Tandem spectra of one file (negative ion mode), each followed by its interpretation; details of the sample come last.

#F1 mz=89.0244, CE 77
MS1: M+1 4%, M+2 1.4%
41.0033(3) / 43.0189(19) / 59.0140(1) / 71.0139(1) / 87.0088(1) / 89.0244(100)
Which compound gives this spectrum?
The ion is C3H5O3-. Confidence 1.00. Retention time: 53 s.
Peak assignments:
- m/z 41.0033 C2HO- loss of CH4O2
- m/z 43.0189 C2H3O- loss of CH2O2
- m/z 59.0140 C2H3O2- loss of CH2O
- m/z 71.0139 C3H3O2- loss of H2O
- m/z 89.0244 precursor

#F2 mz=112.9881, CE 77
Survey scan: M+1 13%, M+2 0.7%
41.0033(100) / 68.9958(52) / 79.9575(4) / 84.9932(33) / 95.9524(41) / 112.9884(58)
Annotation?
Ion C4HO4-, likely [M-H]- of C4H2O4; structure open. Confidence 0.98. Retention time: 55 s.
Candidates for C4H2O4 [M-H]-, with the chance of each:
- 1,4-dioxine-2,3-dione, O=c1occoc1=O, p=0.12
- O=C1C=C(O)OC1=O (in silico), p=0.09
- 4-hydroxyfuran-2,3-dione, O=C1OC=C(O)C1=O, p=0.09
- something else, p=0.70
Peak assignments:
- m/z 41.0033 C2HO- loss of C2O3
- m/z 84.9932 C3HO3- loss of CO
- m/z 112.9884 precursor

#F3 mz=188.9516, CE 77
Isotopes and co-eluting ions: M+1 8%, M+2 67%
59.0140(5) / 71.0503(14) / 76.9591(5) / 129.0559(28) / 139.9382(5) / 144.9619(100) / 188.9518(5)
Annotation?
Ion C7H3Cl2O2-, likely [M-H]- of C7H4Cl2O2; structure open. Class: Benzene and substituted derivatives. Confidence 0.99. Retention time: 55 s.
Candidates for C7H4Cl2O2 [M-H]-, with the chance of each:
- 2,4-Dichlorobenzoic acid, O=C(O)c1ccc(Cl)cc1Cl, p=0.44
- 2,6-dichlorobenzoic acid, O=C(O)c1c(Cl)cccc1Cl, p=0.11
- 3,4-dichlorobenzoic acid, O=C(O)c1ccc(Cl)c(Cl)c1, p=0.06
- 2,5-dichlorobenzoic acid, O=C(O)c1cc(Cl)ccc1Cl, p=0.06
- 2,3-dichlorobenzoic acid, O=C(O)c1cccc(Cl)c1Cl, p=0.04
- something else, p=0.29
Peak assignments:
- m/z 144.9619 C6H3Cl2- loss of CO2
- m/z 188.9518 precursor

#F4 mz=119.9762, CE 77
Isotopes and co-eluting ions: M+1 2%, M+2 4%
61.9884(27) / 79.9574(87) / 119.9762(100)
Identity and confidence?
The ion is C2H2NO3S-. Confidence 0.99. Retention time: 55 s.

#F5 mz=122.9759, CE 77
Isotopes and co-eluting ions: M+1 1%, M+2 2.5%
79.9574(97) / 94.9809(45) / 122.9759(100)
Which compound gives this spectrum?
Ion C2H3O4S-, likely [M-H]- of C2H4O4S; structure open. Class: Organic sulfonic acids and derivatives. Confidence 1.00. Retention time: 55 s.
Candidates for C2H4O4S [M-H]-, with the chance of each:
- Sulfoacetaldehyde, O=CCS(=O)(=O)O, p=0.48
- oxirane-2-sulfonic acid, O=S(=O)(O)C1CO1, p=0.04
- something else, p=0.48
Peak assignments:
- m/z 94.9809 CH3O3S- loss of CO
- m/z 122.9759 precursor

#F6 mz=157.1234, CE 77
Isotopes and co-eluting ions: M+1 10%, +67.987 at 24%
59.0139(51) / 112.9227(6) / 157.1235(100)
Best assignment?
Ion C9H17O2-, likely [M-H]- of C9H18O2; structure open. Confidence 0.97. Retention time: 56 s.
Candidates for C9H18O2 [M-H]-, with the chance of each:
- Heptyl acetate, CCCCCCCOC(C)=O, p=0.27
- 3,5,5-trimethyl-hexanoic acid, CC(CC(=O)O)CC(C)(C)C, p=0.07
- something else, p=0.66
Peak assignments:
- m/z 59.0139 C2H3O2- loss of C7H14
- m/z 157.1235 precursor

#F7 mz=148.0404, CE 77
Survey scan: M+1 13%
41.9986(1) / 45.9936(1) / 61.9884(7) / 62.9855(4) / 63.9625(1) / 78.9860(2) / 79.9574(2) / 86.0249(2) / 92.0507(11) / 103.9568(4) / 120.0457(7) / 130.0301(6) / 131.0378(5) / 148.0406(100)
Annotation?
The ion is C8H6NO2-. Class: Indoles and derivatives. Confidence 1.00. Retention time: 57 s.
Peak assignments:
- m/z 41.9986 CNO-
- m/z 92.0507 C6H6N- loss of C2O2
- m/z 120.0457 C7H6NO- loss of CO
- m/z 131.0378 C8H5NO-•
- m/z 148.0406 precursor

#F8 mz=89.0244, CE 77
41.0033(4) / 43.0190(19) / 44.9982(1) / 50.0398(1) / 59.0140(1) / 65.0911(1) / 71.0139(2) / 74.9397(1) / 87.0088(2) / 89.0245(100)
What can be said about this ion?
The ion is C3H5O3-. Confidence 1.00. Retention time: 58 s.
Peak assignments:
- m/z 41.0033 C2HO- loss of CH4O2
- m/z 43.0190 C2H3O- loss of CH2O2
- m/z 44.9982 CHO2- loss of C2H4O
- m/z 59.0140 C2H3O2- loss of CH2O
- m/z 71.0139 C3H3O2- loss of H2O
- m/z 89.0245 precursor

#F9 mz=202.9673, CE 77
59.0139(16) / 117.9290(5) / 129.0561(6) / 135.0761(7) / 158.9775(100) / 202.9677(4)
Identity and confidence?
Ion C8H5Cl2O2-, likely [M-H]- of C8H6Cl2O2; structure open. Confidence 0.98. Retention time: 59 s.
Peak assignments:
- m/z 59.0139 C2H3O2-
- m/z 158.9775 C7H5Cl2- loss of CO2
- m/z 202.9677 precursor

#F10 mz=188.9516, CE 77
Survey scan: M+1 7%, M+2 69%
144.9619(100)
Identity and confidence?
Ion C7H3Cl2O2-, likely [M-H]- of C7H4Cl2O2; structure open. Confidence 0.99. Retention time: 60 s.
Candidates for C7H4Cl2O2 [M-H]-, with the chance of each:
- 2,4-Dichlorobenzoic acid, O=C(O)c1ccc(Cl)cc1Cl, p=0.41
- 3,4-dichlorobenzoic acid, O=C(O)c1ccc(Cl)c(Cl)c1, p=0.15
- 2,5-dichlorobenzoic acid, O=C(O)c1cc(Cl)ccc1Cl, p=0.13
- something else, p=0.31
Peak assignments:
- m/z 144.9619 C6H3Cl2- loss of CO2

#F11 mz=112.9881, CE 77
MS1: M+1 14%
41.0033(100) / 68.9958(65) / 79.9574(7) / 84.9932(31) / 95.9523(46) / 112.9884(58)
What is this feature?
Ion C4HO4-, likely [M-H]- of C4H2O4; structure open. Confidence 0.98. Retention time: 60 s.
Candidates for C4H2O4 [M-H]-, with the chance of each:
- 1,4-dioxine-2,3-dione, O=c1occoc1=O, p=0.12
- O=C1C=C(O)OC1=O (in silico), p=0.09
- 4-hydroxyfuran-2,3-dione, O=C1OC=C(O)C1=O, p=0.09
- something else, p=0.70
Peak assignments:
- m/z 41.0033 C2HO- loss of C2O3
- m/z 84.9932 C3HO3- loss of CO
- m/z 112.9884 precursor

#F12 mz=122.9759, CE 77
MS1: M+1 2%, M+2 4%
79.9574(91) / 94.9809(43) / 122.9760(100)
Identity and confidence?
Ion C2H3O4S-, likely [M-H]- of C2H4O4S; structure open. Class: Organic sulfonic acids and derivatives. Confidence 1.00. Retention time: 61 s.
Candidates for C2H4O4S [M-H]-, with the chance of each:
- Sulfoacetaldehyde, O=CCS(=O)(=O)O, p=0.48
- oxirane-2-sulfonic acid, O=S(=O)(O)C1CO1, p=0.04
- something else, p=0.48
Peak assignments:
- m/z 94.9809 CH3O3S- loss of CO
- m/z 122.9760 precursor

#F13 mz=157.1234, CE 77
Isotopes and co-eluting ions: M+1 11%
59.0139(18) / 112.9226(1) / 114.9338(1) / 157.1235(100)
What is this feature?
Ion C9H17O2-, likely [M-H]- of C9H18O2; structure open. Confidence 0.98. Retention time: 61 s.
Candidates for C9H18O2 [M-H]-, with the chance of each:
- Heptyl acetate, CCCCCCCOC(C)=O, p=0.27
- 3,5,5-trimethyl-hexanoic acid, CC(CC(=O)O)CC(C)(C)C, p=0.07
- something else, p=0.66
Peak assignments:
- m/z 59.0139 C2H3O2- loss of C7H14
- m/z 157.1235 precursor

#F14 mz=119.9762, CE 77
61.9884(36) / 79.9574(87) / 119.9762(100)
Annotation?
The ion is C2H2NO3S-. Confidence 0.99. Retention time: 61 s.

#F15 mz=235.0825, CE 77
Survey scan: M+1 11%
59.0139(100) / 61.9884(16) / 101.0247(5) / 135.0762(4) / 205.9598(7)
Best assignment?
The ion is C9H15O7-. Confidence 0.98. Retention time: 62 s.
Peak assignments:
- m/z 59.0139 C2H3O2-
- m/z 101.0247 C4H5O3-

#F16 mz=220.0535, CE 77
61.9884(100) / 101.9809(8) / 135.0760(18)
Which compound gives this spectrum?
No annotation. Retention time: 63 s.

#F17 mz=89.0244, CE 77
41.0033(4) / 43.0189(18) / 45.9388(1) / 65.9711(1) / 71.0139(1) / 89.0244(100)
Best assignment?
The ion is C3H5O3-. Confidence 1.00. Retention time: 63 s.
Peak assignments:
- m/z 41.0033 C2HO- loss of CH4O2
- m/z 43.0189 C2H3O- loss of CH2O2
- m/z 71.0139 C3H3O2- loss of H2O
- m/z 89.0244 precursor

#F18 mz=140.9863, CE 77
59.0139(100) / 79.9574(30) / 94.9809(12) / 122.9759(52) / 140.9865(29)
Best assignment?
The ion is C2H5O5S-. Class: Organic sulfonic acids and derivatives. Confidence 1.00. Retention time: 64 s.
Peak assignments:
- m/z 59.0139 C2H3O2- loss of H2O3S
- m/z 94.9809 CH3O3S- loss of CH2O2
- m/z 122.9759 C2H3O4S- loss of H2O
- m/z 140.9865 precursor

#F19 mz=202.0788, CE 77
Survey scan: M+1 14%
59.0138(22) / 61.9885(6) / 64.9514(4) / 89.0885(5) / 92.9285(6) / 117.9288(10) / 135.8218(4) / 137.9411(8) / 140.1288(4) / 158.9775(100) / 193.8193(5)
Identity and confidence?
Unknown. Retention time: 65 s.

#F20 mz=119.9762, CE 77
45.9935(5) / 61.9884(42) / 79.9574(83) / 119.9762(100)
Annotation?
The ion is C2H2NO3S-. Confidence 0.99. Retention time: 66 s.

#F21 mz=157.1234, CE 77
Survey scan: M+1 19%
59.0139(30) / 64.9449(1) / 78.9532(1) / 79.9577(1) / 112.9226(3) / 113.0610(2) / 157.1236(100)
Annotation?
Ion C9H17O2-, likely [M-H]- of C9H18O2; structure open. Confidence 0.98. Retention time: 66 s.
Peak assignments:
- m/z 59.0139 C2H3O2- loss of C7H14
- m/z 113.0610 C6H9O2- loss of C3H8
- m/z 157.1236 precursor

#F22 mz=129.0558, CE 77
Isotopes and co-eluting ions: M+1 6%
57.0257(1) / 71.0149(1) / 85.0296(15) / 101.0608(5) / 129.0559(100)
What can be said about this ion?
Ion C6H9O3-, likely [M-H]- of C6H10O3; structure open. Confidence 0.95. Retention time: 67 s.
Candidates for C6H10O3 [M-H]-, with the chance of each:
- 2-Oxohexanoic acid, CCCCC(=O)C(=O)O, p=0.34
- 4-methyl-2-oxopentanoic acid, CC(C)CC(=O)C(=O)O, p=0.07
- something else, p=0.59
Peak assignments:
- m/z 71.0149 C3H3O2- loss of C3H6O
- m/z 85.0296 C4H5O2- loss of C2H4O
- m/z 101.0608 C5H9O2- loss of CO
- m/z 129.0559 precursor

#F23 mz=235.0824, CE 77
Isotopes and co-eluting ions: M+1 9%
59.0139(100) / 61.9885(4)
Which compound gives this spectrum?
The ion is C9H15O7-. Confidence 0.98. Retention time: 67 s.
Peak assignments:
- m/z 59.0139 C2H3O2-

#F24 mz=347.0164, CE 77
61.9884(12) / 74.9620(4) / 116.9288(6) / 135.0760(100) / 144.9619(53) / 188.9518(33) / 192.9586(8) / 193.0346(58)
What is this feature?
Unknown. Retention time: 67 s.

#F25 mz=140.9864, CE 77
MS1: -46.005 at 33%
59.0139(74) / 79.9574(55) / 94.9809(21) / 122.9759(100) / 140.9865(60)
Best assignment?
The ion is C2H5O5S-. Class: Organic sulfonic acids and derivatives. Confidence 1.00. Retention time: 69 s.
Peak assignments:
- m/z 59.0139 C2H3O2- loss of H2O3S
- m/z 94.9809 CH3O3S- loss of CH2O2
- m/z 122.9759 C2H3O4S- loss of H2O
- m/z 140.9865 precursor

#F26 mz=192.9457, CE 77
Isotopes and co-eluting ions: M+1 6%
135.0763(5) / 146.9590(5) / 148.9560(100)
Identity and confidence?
Unknown. Retention time: 73 s.

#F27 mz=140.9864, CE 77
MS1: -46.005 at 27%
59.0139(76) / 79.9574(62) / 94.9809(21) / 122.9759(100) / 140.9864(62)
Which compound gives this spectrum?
The ion is C2H5O5S-. Class: Organic sulfonic acids and derivatives. Confidence 1.00. Retention time: 74 s.
Peak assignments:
- m/z 59.0139 C2H3O2- loss of H2O3S
- m/z 94.9809 CH3O3S- loss of CH2O2
- m/z 122.9759 C2H3O4S- loss of H2O
- m/z 140.9864 precursor

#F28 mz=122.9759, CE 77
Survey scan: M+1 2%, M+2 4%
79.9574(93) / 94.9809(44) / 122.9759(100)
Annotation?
Ion C2H3O4S-, likely [M-H]- of C2H4O4S; structure open. Class: Organic sulfonic acids and derivatives. Confidence 1.00. Retention time: 75 s.
Candidates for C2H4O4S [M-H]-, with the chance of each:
- Sulfoacetaldehyde, O=CCS(=O)(=O)O, p=0.48
- oxirane-2-sulfonic acid, O=S(=O)(O)C1CO1, p=0.04
- something else, p=0.48
Peak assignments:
- m/z 94.9809 CH3O3S- loss of CO
- m/z 122.9759 precursor

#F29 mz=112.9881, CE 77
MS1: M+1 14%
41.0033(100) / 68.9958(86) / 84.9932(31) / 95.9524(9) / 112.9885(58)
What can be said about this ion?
Ion C4HO4-, likely [M-H]- of C4H2O4; structure open. Confidence 0.99. Retention time: 75 s.
Candidates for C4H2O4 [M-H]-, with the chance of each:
- 1,4-dioxine-2,3-dione, O=c1occoc1=O, p=0.12
- O=C1C=C(O)OC1=O (in silico), p=0.09
- 4-hydroxyfuran-2,3-dione, O=C1OC=C(O)C1=O, p=0.09
- something else, p=0.70
Peak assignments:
- m/z 41.0033 C2HO- loss of C2O3
- m/z 84.9932 C3HO3- loss of CO
- m/z 112.9885 precursor

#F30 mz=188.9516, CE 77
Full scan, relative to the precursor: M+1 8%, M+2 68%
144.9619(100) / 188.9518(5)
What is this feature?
Ion C7H3Cl2O2-, likely [M-H]- of C7H4Cl2O2; structure open. Confidence 0.98. Retention time: 77 s.
Candidates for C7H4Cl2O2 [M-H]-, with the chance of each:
- 2,4-Dichlorobenzoic acid, O=C(O)c1ccc(Cl)cc1Cl, p=0.21
- 2,5-dichlorobenzoic acid, O=C(O)c1cc(Cl)ccc1Cl, p=0.07
- 3,4-dichlorobenzoic acid, O=C(O)c1ccc(Cl)c(Cl)c1, p=0.07
- 2,6-dichlorobenzoic acid, O=C(O)c1c(Cl)cccc1Cl, p=0.04
- 2,3-dichlorobenzoic acid, O=C(O)c1cccc(Cl)c1Cl, p=0.03
- something else, p=0.58
Peak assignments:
- m/z 144.9619 C6H3Cl2- loss of CO2
- m/z 188.9518 precursor

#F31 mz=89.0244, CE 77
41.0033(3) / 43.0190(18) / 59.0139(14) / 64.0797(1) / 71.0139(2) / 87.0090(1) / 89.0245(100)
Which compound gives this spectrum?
The ion is C3H5O3-. Confidence 1.00. Retention time: 78 s.
Peak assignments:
- m/z 41.0033 C2HO- loss of CH4O2
- m/z 43.0190 C2H3O- loss of CH2O2
- m/z 59.0139 C2H3O2- loss of CH2O
- m/z 71.0139 C3H3O2- loss of H2O
- m/z 89.0245 precursor

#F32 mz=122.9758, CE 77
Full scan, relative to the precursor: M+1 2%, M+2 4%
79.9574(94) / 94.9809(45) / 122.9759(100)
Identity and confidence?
Ion C2H3O4S-, likely [M-H]- of C2H4O4S; structure open. Class: Organic sulfonic acids and derivatives. Confidence 1.00. Retention time: 79 s.
Candidates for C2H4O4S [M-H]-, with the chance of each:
- Sulfoacetaldehyde, O=CCS(=O)(=O)O, p=0.48
- oxirane-2-sulfonic acid, O=S(=O)(O)C1CO1, p=0.04
- something else, p=0.48
Peak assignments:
- m/z 94.9809 CH3O3S- loss of CO
- m/z 122.9759 precursor

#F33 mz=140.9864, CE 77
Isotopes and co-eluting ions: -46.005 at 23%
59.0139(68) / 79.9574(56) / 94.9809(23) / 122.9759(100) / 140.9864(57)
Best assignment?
The ion is C2H5O5S-. Class: Organic sulfonic acids and derivatives. Confidence 1.00. Retention time: 79 s.
Peak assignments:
- m/z 59.0139 C2H3O2- loss of H2O3S
- m/z 94.9809 CH3O3S- loss of CH2O2
- m/z 122.9759 C2H3O4S- loss of H2O
- m/z 140.9864 precursor

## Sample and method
Species: Mus musculus
Mass spectrometer: Thermo orbitrap exploris 240
Study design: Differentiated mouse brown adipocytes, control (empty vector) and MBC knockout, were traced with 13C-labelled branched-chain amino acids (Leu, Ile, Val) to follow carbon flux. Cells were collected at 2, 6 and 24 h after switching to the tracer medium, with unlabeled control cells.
Run details: treatment: 13C-labelled BCAA (Leu, Ile, Val) tracer; material: differentiated brown adipocytes; time: 24 h; genotype: control (empty vector); chromatography: HILIC; ACQUITY UPLC BEH Amide (100 × 2.1mm, 1.7um)
Title: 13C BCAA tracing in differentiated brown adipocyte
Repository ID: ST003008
